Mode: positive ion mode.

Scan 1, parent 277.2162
**dominant (33-100%)** 93.0699 [C7H9+ loss of C11H20O2] 277.2159 [C18H29O2+ precursor]
**intermediate (8-33%)** 67.0545 [C5H7+] 79.0543 [C6H7+ loss of C12H22O2] 81.0700 [C6H9+ loss of C12H20O2] 95.0855 [C7H11+ loss of C11H18O2] 107.0855 [C8H11+ loss of C10H18O2] 121.1011 135.1167 [C10H15+ loss of C8H14O2] 149.1324 [C11H17+ loss of C7H12O2]
Which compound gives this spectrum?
Ion formula C18H29O2+; adduct and structure open. (p = 1.00). Eluted at 5.7 min.

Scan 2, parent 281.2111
**dominant (33-100%)** 71.0858 [C5H11+] 151.1117 [C10H15O+ loss of C7H14O2] 263.2005 [C17H27O2+ loss of H2O] 281.2110 [C17H29O3+ precursor]
**intermediate (8-33%)** 67.0545 [C5H7+] 93.0699 [C7H9+ loss of C10H20O3] 95.0855 [C7H11+ loss of C10H18O3] 99.0804 109.1011 [C8H13+ loss of C9H16O3] 137.0961 [C9H13O+ loss of C8H16O2]
Best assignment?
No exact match. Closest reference: FA 18:2;O3 ([M+H-2H2O]+ 293.2111), shifted by -12.0000 (-C). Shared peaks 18, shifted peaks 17. That gives C17H29O3+. Treat the relationship as a lead only. Eluted at 5.7 min.

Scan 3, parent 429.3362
**dominant (33-100%)** 121.1011 177.1637 [C13H21+] 201.1272 [C14H17O+] 203.1431 [C14H19O+] 393.3151 [C28H41O+ loss of 2 H2O] 411.3256 [C28H43O2+ loss of H2O] 429.3365 [C28H45O3+ precursor]
**intermediate (8-33%)** 95.0855 [C7H11+] 135.1167 [C10H15+] 217.1588 [C15H21O+]
What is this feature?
C28H45O3+; most likely C28H44O3 as [M+H]+. No structure assigned. (p = 0.92). Eluted at 5.7 min.
Candidates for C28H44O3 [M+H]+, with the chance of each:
CC(C)C1=C2C3CCC4C(C)(CCC5C(C)C(O)CCC54C)C3CCC2(CO)CC1=O, p=0.24
CC1CCC2(C)CCC3(C)C(=CC(=O)C4C3CCC3C(C)(C)C(O)CCC43C)C2(O)C1, p=0.08
not listed, p=0.68

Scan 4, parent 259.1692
**dominant (33-100%)** 259.1691 [C17H23O2+ precursor]
**intermediate (8-33%)** 71.0858 [C5H11+ loss of C12H12O2] 99.0803 [C6H11O+ loss of C11H12O] 105.0698 [C8H9+ loss of C9H14O2] 123.0439 [C7H7O2+ loss of C10H16] 145.1012 [C11H13+ loss of C6H10O2] 161.1321 [C12H17+ loss of C5H6O2] 173.1324 [C13H17+ loss of C4H6O2] 179.1066 [C11H15O2+ loss of C6H8] 241.1951
Identity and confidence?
Ion formula C17H23O2+; adduct and structure open. (p = 0.98). Eluted at 5.7 min.

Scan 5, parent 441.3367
**dominant (33-100%)** 81.0700 [C6H9+] 95.0855 [C7H11+] 107.0854 [C8H11+] 109.1011 [C8H13+] 119.0855 [C9H11+] 159.1169 [C12H15+] 287.2008 [C19H27O2+ loss of C10H18O] 300.2615 423.3272 [C29H43O2+ loss of H2O] 441.3385 [C29H45O3+ precursor]
Best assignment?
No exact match. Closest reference: 24-oxocholesterol (LMST01010133), CC(C)C(=O)CCC(C)C1CCC2C3CC=C4CC(O)CCC4(C)C3CCC12C ([M+H-H2O]+ 383.3308), shifted by +58.0055 (+C2H2O2). 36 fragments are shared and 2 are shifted. Ion formula C29H45O3+. The link is tentative. Eluted at 5.7 min.

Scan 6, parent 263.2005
**dominant (33-100%)** 81.0699 [C6H9+ loss of C11H18O2] 95.0491 [C6H7O+ loss of C11H20O] 95.0855 [C7H11+ loss of C10H16O2] 109.1011 [C8H13+ loss of C9H14O2] 151.1116 [C10H15O+ loss of C7H12O] 263.2004 [C17H27O2+ precursor]
**intermediate (8-33%)** 67.0545 [C5H7+ loss of C12H20O2] 93.0698 [C7H9+ loss of C10H18O2] 107.0855 [C8H11+ loss of C9H16O2] 119.0857 [C9H11+ loss of C8H16O2]
Which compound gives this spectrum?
Ion formula C17H27O2+; adduct and structure open. (p = 1.00). Eluted at 5.7 min.

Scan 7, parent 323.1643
**dominant (33-100%)** 107.0491 [C7H7O+] 133.0647 [C9H9O+ loss of C12H14O2] 151.0753 [C9H11O2+ loss of C12H12O] 176.0831 [C11H12O2+•] 323.1631 [C21H23O3+ precursor]
**intermediate (8-33%)** 147.0803 [C10H11O+ loss of C11H12O2] 161.0596 [C10H9O2+ loss of C11H14O] 177.0908 [C11H13O2+ loss of C10H10O] 185.0960 [C13H13O+ loss of C8H10O2] 281.1169 [C18H17O3+ loss of C3H6]
Best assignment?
Precursor ion composition C21H23O3+; no structure assigned. Eluted at 5.7 min.

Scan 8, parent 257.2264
**dominant (33-100%)** 257.2262 [C19H29+ precursor]
**intermediate (8-33%)** 81.0700 [C6H9+ loss of C13H20] 95.0855 [C7H11+ loss of C12H18] 109.1011 [C8H13+ loss of C11H16] 121.1011 135.1166 [C10H15+ loss of C9H14] 147.1167 [C11H15+ loss of C8H14] 149.1326 [C11H17+ loss of C8H12] 161.1323 [C12H17+ loss of C7H12] 175.1481 [C13H19+ loss of C6H10]
What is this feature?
Ion formula C19H29+; adduct and structure open. Likely class: Steroids and steroid derivatives. (p = 1.00). Eluted at 5.7 min.

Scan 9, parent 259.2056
**dominant (33-100%)** 105.0698 [C8H9+ loss of C10H18O] 161.1323 [C12H17+ loss of C6H10O] 241.1949 [C18H25+ loss of H2O] 259.2054 [C18H27O+ precursor]
**intermediate (8-33%)** 143.0856 [C11H11+ loss of C7H16O] 145.1012 [C11H13+ loss of C7H14O] 147.1167 [C11H15+ loss of C7H12O] 171.1166 [C13H15+ loss of C5H12O] 173.1323 [C13H17+ loss of C5H10O] 185.1323 [C14H17+ loss of C4H10O]
What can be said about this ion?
Ion formula C18H27O+; adduct and structure open. Likely class: Fatty Acyls. (p = 1.00). Eluted at 5.7 min.

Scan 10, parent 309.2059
**dominant (33-100%)** 71.0858 81.0700 [C6H9+] 95.0855 [C7H11+] 99.0803 [C6H11O+] 291.1952 [C18H27O3+ loss of H2O] 309.2049 [C18H29O4+ precursor]
**intermediate (8-33%)** 109.1011 [C8H13+] 119.0855 [C9H11+ loss of C9H18O4] 123.0803 [C8H11O+ loss of C10H18O3] 273.1849 [C18H25O2+ loss of 2 H2O]
Identity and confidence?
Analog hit: FA 18:2;O3 | [M+H-2H2O]+ | delta +15.9949 | +O. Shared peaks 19, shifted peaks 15. Ion formula C18H29O4+. The formula is firmer than the structure. Eluted at 5.7 min.

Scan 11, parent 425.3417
**dominant (33-100%)** 189.1636 [C14H21+]
**intermediate (8-33%)** 95.0855 [C7H11+] 107.0855 [C8H11+] 109.1011 [C8H13+] 119.0855 [C9H11+] 121.1011 133.1010 [C10H13+] 177.1637 [C13H21+] 203.1794 [C15H23+] 425.3441 [C29H45O2+ precursor]
Which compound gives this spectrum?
Ion formula C29H45O2+; adduct and structure open. Likely class: Prenol lipids. (p = 1.00). Eluted at 5.7 min.

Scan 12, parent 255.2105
**dominant (33-100%)** 255.2106 [C19H27+ precursor]
**intermediate (8-33%)** 145.1011 [C11H13+ loss of C8H14] 147.1167 [C11H15+ loss of C8H12] 159.1168 [C12H15+ loss of C7H12]
**minor (0-8%)** 81.0700 [C6H9+ loss of C13H18] 107.0855 [C8H11+ loss of C11H16] 121.1010 161.1324 [C12H17+ loss of C7H10] 173.1324 [C13H17+ loss of C6H10] 199.1479 [C15H19+ loss of C4H8]
What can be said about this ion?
Ion formula C19H27+; adduct and structure open. (p = 1.00). Eluted at 5.7 min.

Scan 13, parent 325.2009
**dominant (33-100%)** 67.0545 [C5H7+] 93.0698 [C7H9+] 95.0855 [C7H11+] 109.1011 [C8H13+] 155.1065 [C9H15O2+ loss of C9H14O3]
**intermediate (8-33%)** 81.0700 [C6H9+] 125.0960 [C8H13O+] 135.1168 [C10H15+ loss of C8H14O5] 137.0960 [C9H13O+ loss of C9H16O4] 189.1120
What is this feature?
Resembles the [M+H-H2O]+ spectrum of FA 18:3;O2 (m/z 293.2111); the precursor differs by +O2. 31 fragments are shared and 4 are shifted. Ion formula C18H29O5+. The formula is firmer than the structure. Eluted at 5.8 min.

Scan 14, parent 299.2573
**dominant (33-100%)** 57.0703 [C4H9+] 71.0858 [C5H11+] 95.0855 [C7H11+] 299.2580 [C18H35O3+ precursor]
**intermediate (8-33%)** 57.0339 [C3H5O+] 69.0702 [C5H9+] 81.0700 [C6H9+] 83.0856 [C6H11+] 85.1012 [C6H13+] 109.1012 [C8H13+ loss of C10H22O3]
Identity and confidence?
Ion formula C18H35O3+; adduct and structure open. (p = 1.00). Eluted at 5.9 min.

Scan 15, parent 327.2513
**dominant (33-100%)** 57.0704 [C4H9+] 69.0702 [C5H9+] 81.0700 [C6H9+] 83.0856 [C6H11+] 85.0649 [C5H9O+] 95.0855 [C7H11+] 97.1011 [C7H13+] 109.1012 [C8H13+] 271.2268 [C16H31O3+ loss of C3H4O] 327.2535 [C19H35O4+ precursor]
Best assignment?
Ion formula C19H35O4+; adduct and structure open. (p = 1.00). Eluted at 5.9 min.

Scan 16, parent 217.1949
**dominant (33-100%)** 133.1011 [C10H13+ loss of C6H12] 217.1950 [C16H25+ precursor]
**intermediate (8-33%)** 91.0541 [C7H7+ loss of C9H18] 95.0855 [C7H11+ loss of C9H14] 105.0697 [C8H9+ loss of C8H16] 119.0855 [C9H11+ loss of C7H14] 121.1011 135.1167 [C10H15+ loss of C6H10] 147.1168 [C11H15+ loss of C5H10] 161.1324 [C12H17+ loss of C4H8]
Which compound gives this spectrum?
Ion formula C16H25+; adduct and structure open. (p = 1.00). Eluted at 5.9 min.

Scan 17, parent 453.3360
**dominant (33-100%)** 299.2581 [C18H35O3+ loss of C12H10] 453.3367 [C30H45O3+ precursor]
**intermediate (8-33%)** 57.0703 [C4H9+] 71.0858 [C5H11+] 81.0700 [C6H9+] 95.0854 [C7H11+] 107.0855 [C8H11+] 109.1011 [C8H13+] 155.0102 435.3250 [C30H43O2+ loss of H2O]
Which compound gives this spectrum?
Ion formula C30H45O3+; adduct and structure open. (p = 0.93). Eluted at 5.9 min.
Candidates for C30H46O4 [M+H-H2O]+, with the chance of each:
enoxolone, CC1(C(=O)O)CCC2(C)CCC3(C)C(=CC(=O)C4C5(C)CCC(O)C(C)(C)C5CCC43C)C2C1, p=0.11
not listed, p=0.89

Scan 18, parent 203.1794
**dominant (33-100%)** 133.1011 [C10H13+ loss of C5H10] 147.1167 [C11H15+ loss of C4H8] 203.1793 [C15H23+ precursor]
**intermediate (8-33%)** 95.0855 [C7H11+ loss of C8H12] 105.0699 [C8H9+ loss of C7H14] 109.1011 [C8H13+ loss of C7H10] 119.0855 [C9H11+ loss of C6H12] 121.1011 161.0960 161.1324 [C12H17+ loss of C3H6]
Annotation?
Ion formula C15H23+; adduct and structure open. (p = 1.00). Eluted at 6.0 min.

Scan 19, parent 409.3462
**dominant (33-100%)** 81.0700 [C6H9+] 95.0855 [C7H11+] 107.0854 [C8H11+] 109.1011 [C8H13+] 119.0854 [C9H11+] 121.1011 201.1635 [C15H21+] 409.3487 [C29H45O+ precursor]
**intermediate (8-33%)** 133.1010 [C10H13+] 149.1325 [C11H17+]
Which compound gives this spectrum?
Ion formula C29H45O+; adduct and structure open. (p = 1.00). Eluted at 6.0 min.

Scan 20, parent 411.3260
**dominant (33-100%)** 81.0699 [C6H9+] 93.0699 [C7H9+] 95.0855 [C7H11+] 107.0855 [C8H11+] 109.1011 [C8H13+] 119.0853 [C9H11+] 121.1011 135.1166 [C10H15+] 243.1743 [C17H23O+ loss of C11H20O] 393.3150 [C28H41O+ loss of H2O]
What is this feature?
Ion formula C28H43O2+; adduct and structure open. (p = 1.00). Eluted at 6.0 min.
Candidates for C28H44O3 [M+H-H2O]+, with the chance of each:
Ergosterol peroxide, CC(C)C(C)C=CC(C)C1CCC2C1(C)CCC1C23C=CC2(CC(O)CCC12C)OO3, p=0.22
not listed, p=0.78

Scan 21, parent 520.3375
**dominant (33-100%)** 149.0597 [C9H9O2+]
**intermediate (8-33%)** 105.0334 [C7H5O+] 193.0858 [C11H13O3+]
**minor (0-8%)** 99.0440 [C5H7O2+] 150.0630 184.0732 293.1017 337.1279
What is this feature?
Ion formula C26H51NO7P+; adduct and structure open. Likely class: Glycerophospholipids. (p = 1.00). Eluted at 6.0 min.

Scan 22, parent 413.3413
**dominant (33-100%)** 203.1429 [C14H19O+] 413.3417 [C28H45O2+ precursor]
**intermediate (8-33%)** 81.0700 [C6H9+] 95.0855 [C7H11+] 107.0854 [C8H11+] 109.1012 [C8H13+] 119.0854 [C9H11+] 121.1011 177.1635 [C13H21+] 395.3315 [C28H43O+ loss of H2O]
Annotation?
C28H45O2+; most likely C28H44O2 as [M+H]+. No structure assigned. (p = 0.70). Eluted at 6.0 min.
Candidates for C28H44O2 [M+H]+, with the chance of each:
CC(C)C1=C2C3CCC4C(C)(CCC5C(C)C(O)CCC54C)C3CCC2(C)CC1=O, p=0.36
1alpha-hydroxyvitamin D2, C=C1C(=CC=C2CCCC3(C)C2CCC3C(C)C=CC(C)C(C)C)CC(O)CC1O, p=0.05
CC1CCC2(CO)CCC3(C)C(CCC4C5(C)C=CC(=O)C(C)(C)C5CCC43C)C12, p=0.04
not listed, p=0.55

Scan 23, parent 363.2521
**dominant (33-100%)** 209.1171 [C12H17O3+ loss of C10H18O] 363.2508 [C22H35O4+ precursor]
**intermediate (8-33%)** 81.0700 [C6H9+] 93.0699 [C7H9+] 95.0856 [C7H11+] 107.0855 [C8H11+] 109.1012 [C8H13+] 119.0853 [C9H11+] 121.1010 125.0598 [C7H9O2+]
Annotation?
Ion formula C22H35O4+; adduct and structure open. (p = 0.99). Eluted at 6.0 min.

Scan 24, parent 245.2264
**dominant (33-100%)** 133.1011 [C10H13+ loss of C8H16] 245.2263 [C18H29+ precursor]
**intermediate (8-33%)** 91.0542 [C7H7+ loss of C11H22] 95.0855 [C7H11+ loss of C11H18] 105.0698 [C8H9+ loss of C10H20] 119.0855 [C9H11+ loss of C9H18] 121.1011 147.1167 [C11H15+ loss of C7H14] 161.1324 [C12H17+ loss of C6H12] 175.1481 [C13H19+ loss of C5H10]
Which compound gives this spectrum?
Ion formula C18H29+; adduct and structure open. (p = 1.00). Eluted at 6.0 min.

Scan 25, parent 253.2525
**dominant (33-100%)** 57.0704 [C4H9+ loss of C13H24O] 71.0858 [C5H11+ loss of C12H22O] 81.0700 [C6H9+ loss of C11H24O] 95.0855 [C7H11+ loss of C10H22O] 109.1012 [C8H13+ loss of C9H20O] 141.1273 [C9H17O+ loss of C8H16] 253.2525 [C17H33O+ precursor]
**intermediate (8-33%)** 67.0546 [C5H7+ loss of C12H26O] 123.1167 [C9H15+ loss of C8H18O] 155.1430 [C10H19O+ loss of C7H14]
Identity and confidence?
Ion formula C17H33O+; adduct and structure open. Likely class: Fatty Acyls. (p = 1.00). Eluted at 6.0 min.

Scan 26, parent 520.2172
**dominant (33-100%)** 149.0597 [C9H9O2+]
**intermediate (8-33%)** 105.0335 [C7H5O+] 193.0858 [C11H13O3+]
**minor (0-8%)** 99.0440 [C5H7O2+] 163.0752 184.0734 293.1017 337.1279 [C17H21O7+ loss of C9H13NO3]
Best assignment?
C26H34NO10+; most likely C26H30O10 as [M+NH4]+. No structure assigned. Likely class: Benzene and substituted derivatives. (p = 0.97). Eluted at 6.0 min.
Candidates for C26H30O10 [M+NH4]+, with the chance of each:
O=C(CCC(=O)OCCOCCOC(=O)c1ccccc1)OCCOCCOC(=O)c1ccccc1 (in silico), p=0.23
not listed, p=0.77

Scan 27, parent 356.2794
**dominant (33-100%)** 128.1433 [C8H18N+] 142.1589 [C9H20N+] 296.2584 [C18H34NO2+ loss of C2H4O2] 356.2794 [C20H38NO4+ precursor]
**intermediate (8-33%)** 81.0700 [C6H9+] 95.0854 [C7H11+] 107.0851 [C8H11+] 109.1013 [C8H13+] 121.1015 140.1068 [C8H14NO+]
Which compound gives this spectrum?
C20H38NO4+; most likely C20H37NO4 as [M+H]+. No structure assigned. (p = 0.82). Eluted at 6.0 min.

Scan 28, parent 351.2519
**dominant (33-100%)** 67.0545 [C5H7+] 71.0858 [C5H11+] 81.0700 [C6H9+] 93.0700 [C7H9+] 95.0855 [C7H11+] 99.0804 [C6H11O+] 107.0855 [C8H11+] 161.1322 [C12H17+ loss of C9H18O4] 179.1429 [C12H19O+ loss of C9H16O3] 351.2512 [C21H35O4+ precursor]
Best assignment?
Ion formula C21H35O4+; adduct and structure open. (p = 1.00). Eluted at 6.0 min.

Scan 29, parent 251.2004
**dominant (33-100%)** 57.0704 [C4H9+ loss of C12H18O2] 67.0546 [C5H7+ loss of C11H20O2] 81.0700 [C6H9+ loss of C10H18O2] 93.0699 [C7H9+ loss of C9H18O2] 95.0855 [C7H11+ loss of C9H16O2] 107.0854 [C8H11+ loss of C8H16O2] 109.1011 [C8H13+ loss of C8H14O2] 121.1012 251.2008 [C16H27O2+ precursor]
**intermediate (8-33%)** 135.1167 [C10H15+ loss of C6H12O2]
Which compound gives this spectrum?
Ion formula C16H27O2+; adduct and structure open. (p = 1.00). Eluted at 6.1 min.

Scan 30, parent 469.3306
**dominant (33-100%)** 95.0855 [C7H11+] 107.0855 [C8H11+] 109.1011 [C8H13+] 121.1011 173.1325 [C13H17+] 191.1792 [C14H23+] 203.1795 [C15H23+] 219.1377 [C14H19O2+] 233.1537 [C15H21O2+] 469.3363 [C30H45O4+ precursor]
What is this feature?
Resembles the [M+H-H2O]+ spectrum of 3-O-acetyl-11-hydroxy-beta-boswellic acid (CC(=O)OC1CCC2(C)C(CCC3(C)C2C(O)C=C2C4C(C)C(C)CCC4(C)CCC23C)C1(C)C(=O)O, m/z 497.3625); the precursor differs by -C2H4. 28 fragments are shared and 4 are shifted. Ion formula C30H45O4+. Treat the relationship as a lead only. Eluted at 6.1 min.

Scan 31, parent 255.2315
**dominant (33-100%)** 57.0704 [C4H9+ loss of C12H22O2] 69.0702 [C5H9+ loss of C11H22O2] 71.0858 [C5H11+ loss of C11H20O2] 81.0700 [C6H9+ loss of C10H22O2] 83.0857 [C6H11+ loss of C10H20O2] 95.0855 [C7H11+ loss of C9H20O2] 97.1012 [C7H13+ loss of C9H18O2] 109.1013 [C8H13+ loss of C8H18O2] 135.1166 [C10H15+ loss of C6H16O2] 219.2103 [C16H27+ loss of 2 H2O]
Best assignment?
Ion formula C16H31O2+; adduct and structure open. Likely class: Fatty Acyls. (p = 1.00). Eluted at 6.1 min.

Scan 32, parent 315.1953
**dominant (33-100%)** 187.1116 [C13H15O+ loss of C7H12O2] 315.1948 [C20H27O3+ precursor]
**intermediate (8-33%)** 81.0703 [C6H9+] 95.0855 [C7H11+] 109.1012 [C8H13+] 199.1106 269.1892 [C19H25O+ loss of CH2O2]
**minor (0-8%)** 105.0333 [C7H5O+] 135.1171 [C10H15+ loss of C10H12O3] 227.1432 [C16H19O+ loss of C4H8O2]
Identity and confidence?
Ion formula C20H27O3+; adduct and structure open. Likely class: Prenol lipids. (p = 1.00). Eluted at 6.1 min.

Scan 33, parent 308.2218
**dominant (33-100%)** 164.1070 [C10H14NO+ loss of C8H16O2] 192.1381 [C12H18NO+ loss of C6H12O2] 290.2113 [C18H28NO2+ loss of H2O]
**intermediate (8-33%)** 71.0858 [C5H11+] 97.1012 [C7H13+] 99.0804 [C6H11O+] 107.0855 [C8H11+] 125.0961 [C8H13O+ loss of C10H17NO2] 308.2224 [C18H30NO3+ precursor]
**minor (0-8%)** 138.1274 [C9H16N+ loss of C9H14O3]
Identity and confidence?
C18H30NO3+; most likely C18H29NO3 as [M+H]+. No structure assigned. (p = 0.93). Eluted at 6.1 min.

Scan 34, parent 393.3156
**dominant (33-100%)** 131.0853 [C10H11+] 145.1010 [C11H13+] 159.1167 [C12H15+] 173.1323 [C13H17+] 185.1323 [C14H17+] 187.1480 [C14H19+] 205.1585 [C14H21O+ loss of C14H20] 393.3130 [C28H41O+ precursor]
**intermediate (8-33%)** 95.0854 [C7H11+] 105.0698 [C8H9+]
Annotation?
Ion formula C28H41O+; adduct and structure open. (p = 0.99). Eluted at 6.2 min.

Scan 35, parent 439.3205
**dominant (33-100%)** 95.0855 [C7H11+] 107.0854 [C8H11+] 119.0855 [C9H11+] 173.1323 [C13H17+] 175.1481 [C13H19+] 187.1479 [C14H19+] 189.1636 [C14H21+] 205.1586 [C14H21O+] 393.3147 439.3173 [C29H43O3+ precursor]
Which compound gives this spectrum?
Level 3: related to the [M+H]+ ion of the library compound, CC(=CCCC(C)C1CCC2(C)C3=CCC4C(C)(C)C(=O)CCC4(C)C3CCC12C)C(=O)O, with -CH4 (-16.0313 Da). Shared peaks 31, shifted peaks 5. That gives C29H42O3 ([M+H]+). The scaffold is a hypothesis. Eluted at 6.2 min.

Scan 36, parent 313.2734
**dominant (33-100%)** 57.0704 [C4H9+] 71.0858 [C5H11+] 85.1012 [C6H13+] 313.2737 [C19H37O3+ precursor]
**intermediate (8-33%)** 57.0340 [C3H5O+] 69.0702 [C5H9+] 81.0700 [C6H9+] 83.0856 [C6H11+] 95.0855 [C7H11+] 109.1011 [C8H13+]
Best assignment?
Ion formula C19H37O3+; adduct and structure open. Likely class: Glycerolipids. May be an in-source fragment. (p = 1.00). Eluted at 6.2 min.

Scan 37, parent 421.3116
**dominant (33-100%)** 187.1480 [C14H19+] 189.1636 [C14H21+] 201.1634 [C15H21+] 421.3077 [C29H41O2+ precursor]
**intermediate (8-33%)** 105.0699 [C8H9+] 119.0854 [C9H11+] 133.1013 [C10H13+] 145.1009 [C11H13+] 159.1166 [C12H15+] 173.1324 [C13H17+]
Annotation?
Ion formula C29H41O2+; adduct and structure open. (p = 1.00). Eluted at 6.2 min.

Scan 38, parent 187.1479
**dominant (33-100%)** 145.1011 [C11H13+ loss of C3H6] 187.1480 [C14H19+ precursor]
**intermediate (8-33%)** 131.0855 [C10H11+ loss of C4H8] 159.1168 [C12H15+ loss of C2H4]
**minor (0-8%)** 81.0700 [C6H9+ loss of C8H10] 95.0854 [C7H11+ loss of C7H8] 117.0698 [C9H9+ loss of C5H10] 119.0854 [C9H11+ loss of C5H8] 158.1093 [C12H14+•] 172.1246
Identity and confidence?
Ion formula C14H19+; adduct and structure open. (p = 1.00). Eluted at 6.2 min.

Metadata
Source given for the study: environmental samples
MS platform: Q Exactive
Preparation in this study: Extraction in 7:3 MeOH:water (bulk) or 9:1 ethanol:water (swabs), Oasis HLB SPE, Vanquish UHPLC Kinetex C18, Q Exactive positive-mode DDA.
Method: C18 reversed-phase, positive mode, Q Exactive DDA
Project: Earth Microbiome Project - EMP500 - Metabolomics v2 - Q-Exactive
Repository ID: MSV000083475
